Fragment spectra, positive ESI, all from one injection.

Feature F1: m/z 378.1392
strong (>30%): 140.0466 [C7H8O3+•] 155.0700 [C8H11O3+] 199.0599 [C9H11O5+]
medium (5-30%): 69.0341 85.0289 [C4H5O2+] 95.0494 [C6H7O+] 123.0440 [C7H7O2+] 181.0493 [C9H9O4+] 181.0854
weak (<5%): 53.0393 61.0291 81.0339 [C5H5O+] 97.0289 [C5H5O2+] 107.0494 125.0233 [C6H5O3+] 145.0493 [C6H9O4+] 173.0807 180.0867
Interpretation: Level 3: related to the [M+NH4]+ ion of 1-O-(3,4,5-Trimethoxybenzoyl)-b-D-glucopyranoside, COc1cc(C(=O)OC2OC(CO)C(O)C(O)C2O)cc(OC)c1OC, with -CH2 (-14.0157 Da). Ion C15H24NO10+, neutral C15H20O10. The link is tentative. CE 27.5.

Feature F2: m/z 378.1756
strong (>30%): 107.0858 [C8H11+] 135.0803 [C9H11O+] 163.0752 [C10H11O2+] 181.0856 [C10H13O3+]
medium (5-30%): 79.0548 [C6H7+] 85.0289 [C4H5O2+] 91.0545 [C7H7+] 93.0703 [C7H9+] 105.0701 [C8H9+] 117.0701 [C9H9+] 199.0967
weak (<5%): 69.0342 [C4H5O+] 81.0705 [C6H9+] 97.0285 [C5H5O2+] 109.0651 115.0543 121.1013 153.0909 [C9H13O2+]
Interpretation: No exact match. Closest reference: Geniposidic acid, O=C(O)C1=COC(OC2OC(CO)C(O)C(O)C2O)C2C(CO)=CCC12 ([M+NH4]+ 392.1551), shifted by -13.9793 (+H2 -O). That gives C16H24O9 ([M+NH4]+). The formula is firmer than the structure. CE 27.5.

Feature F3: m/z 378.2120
strong (>30%): 79.0548 [C6H7+] 81.0704 [C6H9+] 93.0703 [C7H9+] 97.0651 [C6H9O+] 107.0858 [C8H11+] 125.0597 [C7H9O2+] 135.1167 [C10H15+] 163.1115 [C11H15O+] 181.1220 [C11H17O2+]
medium (5-30%): 69.0705 [C5H9+] 71.0499 85.0290 [C4H5O2+] 95.0859 [C7H11+] 107.0495 [C7H7O+] 111.0444 [C6H7O2+] 121.0648 [C8H9O+] 121.1011 [C9H13+] 145.1010 [C11H13+]
Interpretation: Level 3: related to the [M+NH4]+ ion of 2-[2-[(Z)-pent-2-enyl]-3-[3,4,5-trihydroxy-6-(hydroxymethyl)oxan-2-yl]oxycyclopentyl]acetic acid, CCC=CCC1C(CC(=O)O)CCC1OC1OC(CO)C(O)C(O)C1O, with -CH2 (-14.0157 Da). That gives C17H28O8 ([M+NH4]+). The scaffold is a hypothesis. CE 27.5.

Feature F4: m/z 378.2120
strong (>30%): 81.0704 [C6H9+] 107.0858 [C8H11+] 135.1167 [C10H15+] 163.1116 [C11H15O+] 181.1220 [C11H17O2+] 199.1327 [C11H19O3+]
medium (5-30%): 69.0342 [C4H5O+] 69.0705 [C5H9+] 79.0547 [C6H7+] 85.0289 [C4H5O2+] 93.0703 [C7H9+] 97.0652 [C6H9O+] 105.0701 [C8H9+] 109.0650 [C7H9O+] 121.1012 [C9H13+] 137.0965 [C9H13O+] 139.1115 [C9H15O+] 145.1013 [C11H13+]
Interpretation: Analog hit: [(2S,3R,4S,5S,6R)-3,4,5-trihydroxy-6-(hydroxymethyl)oxan-2-yl] (2E,6E)-8-hydroxy-2,6-dimethylocta-2,6-dienoate | CC(=CCO)CCC=C(C)C(=O)OC1OC(CO)C(O)C(O)C1O | [M+NH4]+ | delta +14.0157 | +CH2. Formula C17H28O8, [M+NH4]+. Likely change: one more CH2 (methylated form or homolog). Treat the relationship as a lead only. CE 27.5.

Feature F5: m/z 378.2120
strong (>30%): 81.0704 [C6H9+] 145.1011 [C11H13+] 153.1272 [C10H17O+] 163.1115 [C11H15O+] 199.1326 [C11H19O3+]
medium (5-30%): 69.0342 [C4H5O+] 69.0705 [C5H9+] 79.0548 [C6H7+] 85.0289 [C4H5O2+] 85.0653 [C5H9O+] 93.0703 [C7H9+] 95.0859 [C7H11+] 105.0702 [C8H9+] 107.0859 [C8H11+] 130.0777 135.1167 [C10H15+] 137.1323 [C10H17+] 181.1219 [C11H17O2+]
Interpretation: Ion C17H32NO8+, likely [M+NH4]+ of C17H28O8; structure open. CE 27.5.

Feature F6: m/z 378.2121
strong (>30%): 57.0343 [C3H5O+] 109.0650 [C7H9O+] 121.1013 [C9H13+] 163.1115 [C11H15O+] 181.1220 [C11H17O2+] 199.1326 [C11H19O3+]
medium (5-30%): 79.0547 [C6H7+] 81.0704 [C6H9+] 85.0290 [C4H5O2+] 85.0653 93.0703 [C7H9+] 95.0859 [C7H11+] 97.0288 [C5H5O2+] 107.0858 [C8H11+] 119.0857 [C9H11+] 135.1167 [C10H15+] 145.1011 [C11H13+] 153.1273 [C10H17O+]
Interpretation: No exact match. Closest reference: [(2S,3R,4S,5S,6R)-3,4,5-trihydroxy-6-(hydroxymethyl)oxan-2-yl] (2E,6E)-8-hydroxy-2,6-dimethylocta-2,6-dienoate, CC(=CCO)CCC=C(C)C(=O)OC1OC(CO)C(O)C(O)C1O ([M+NH4]+ 364.1966), shifted by +14.0157 (+CH2). Formula C17H28O8, [M+NH4]+. Reads as one more CH2 (methylated form or homolog). The formula is firmer than the structure. CE 27.5.

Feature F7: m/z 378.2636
strong (>30%): 93.0702 [C7H9+] 111.0807 [C7H11O+]
medium (5-30%): 55.0187 [C3H3O+] 55.0550 [C4H7+] 81.0704 [C6H9+] 91.0546 [C7H7+] 95.0494 [C6H7O+]
weak (<5%): 53.0394 67.0550 69.0705 79.0548 83.0860 [C6H11+] 105.0451 105.0702 [C8H9+] 107.0856 119.0855 131.0853 145.1011
Interpretation: Ion C22H36NO4+, likely [M+NH4]+ of C22H32O4; structure open. CE 27.5.
Structure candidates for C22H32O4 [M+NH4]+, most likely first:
- CC1=CC(OCC2CCC3OC3C2)C(C)(OCC2CCC3OC3C2)C=C1 (5%)
- CC1(OCC2CCC3OC3C2)C=CC(C)(OCC2CCC3OC3C2)C=C1 (5%)
- not listed (90%)

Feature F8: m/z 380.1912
strong (>30%): 109.1014 [C8H13+] 137.0960 [C9H13O+] 165.0907 [C10H13O2+] 201.1118 [C10H17O4+]
medium (5-30%): 67.0549 [C5H7+] 69.0342 [C4H5O+] 81.0704 [C6H9+] 85.0289 [C4H5O2+] 95.0858 [C7H11+] 125.0596 [C7H9O2+] 155.1065 [C9H15O2+] 183.1013 [C10H15O3+]
weak (<5%): 57.0342 61.0290 93.0701 97.0287 [C5H5O2+] 99.0444 119.0854
Interpretation: Ion C16H30NO9+, likely [M+NH4]+ of C16H26O9; structure open. CE 27.5.

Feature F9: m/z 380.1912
strong (>30%): 71.0498 [C4H7O+] 85.0289 [C4H5O2+] 87.0445 113.0599 119.0856 [C9H11+] 123.0804 [C8H11O+] 137.0960 [C9H13O+] 165.0909 [C10H13O2+] 183.1013 [C10H15O3+] 201.1119 [C10H17O4+]
medium (5-30%): 67.0549 [C5H7+] 85.0653 [C5H9O+] 91.0546 [C7H7+] 93.0703 [C7H9+] 95.0859 [C7H11+] 105.0701 [C8H9+] 109.1013 147.0804 [C10H11O+]
Interpretation: Level 3: related to the [M+NH4]+ ion of 12:4+3O fatty acyl hexoside, O=C(O)CC1CCC(=O)C1CC=CCCOC1OC(CO)C(O)C(O)C1O, with -C2H2 (-26.0157 Da). So [M+NH4]+ of C16H26O9. Treat the relationship as a lead only. CE 27.5.

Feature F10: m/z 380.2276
strong (>30%): 71.0498 [C4H7O+] 79.0548 [C6H7+] 81.0704 [C6H9+] 93.0702 [C7H9+] 95.0859 [C7H11+] 105.0702 [C8H9+] 107.0856 [C8H11+] 121.1011 [C9H13+] 123.0803 [C8H11O+] 165.1272 [C11H17O+] 183.1376 [C11H19O2+] 267.0757 285.0860 331.0908
medium (5-30%): 85.0291 [C4H5O2+] 91.0545 [C7H7+] 119.0856 [C9H11+] 147.1168 [C11H15+]
Interpretation: Ion C17H34NO8+, likely [M+NH4]+ of C17H30O8; structure open. CE 27.5.

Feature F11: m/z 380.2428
strong (>30%): 67.0549 [C5H7+] 81.0705 [C6H9+] 91.0547 [C7H7+] 93.0702 [C7H9+] 107.0856 [C8H11+] 109.1014 [C8H13+] 135.1169 [C10H15+]
medium (5-30%): 55.0550 [C4H7+] 75.0446 [C3H7O2+] 79.0547 [C6H7+] 95.0496 [C6H7O+] 95.0857 [C7H11+] 97.0655 [C6H9O+] 105.0703 [C8H9+] 119.0856 [C9H11+] 154.0625 [C8H10O3+•] 163.0753 [C10H11O2+] 195.1012 [C11H15O3+]
Interpretation: Ion C21H34NO5+, likely [M+NH4]+ of C21H30O5; structure open. Class: Benzene and substituted derivatives. CE 27.5.

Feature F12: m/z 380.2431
strong (>30%): 67.0550 [C5H7+] 79.0548 [C6H7+] 81.0705 [C6H9+] 91.0548 [C7H7+] 93.0703 [C7H9+] 95.0494 [C6H7O+] 107.0858 [C8H11+] 109.1015 [C8H13+] 195.1016 [C11H15O3+]
medium (5-30%): 55.0551 [C4H7+] 59.0500 [C3H7O+] 95.0857 [C7H11+] 105.0701 [C8H9+] 107.0495 [C7H7O+] 135.1169 [C10H15+] 154.0622 [C8H10O3+•] 163.0751 [C10H11O2+] 167.0701 [C9H11O3+]
Interpretation: Ion C21H34NO5+, likely [M+NH4]+ of C21H30O5; structure open. Class: Benzene and substituted derivatives. CE 27.5.

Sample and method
Source given for the study: Illicium henryi
MS platform: Q Exactive
Title: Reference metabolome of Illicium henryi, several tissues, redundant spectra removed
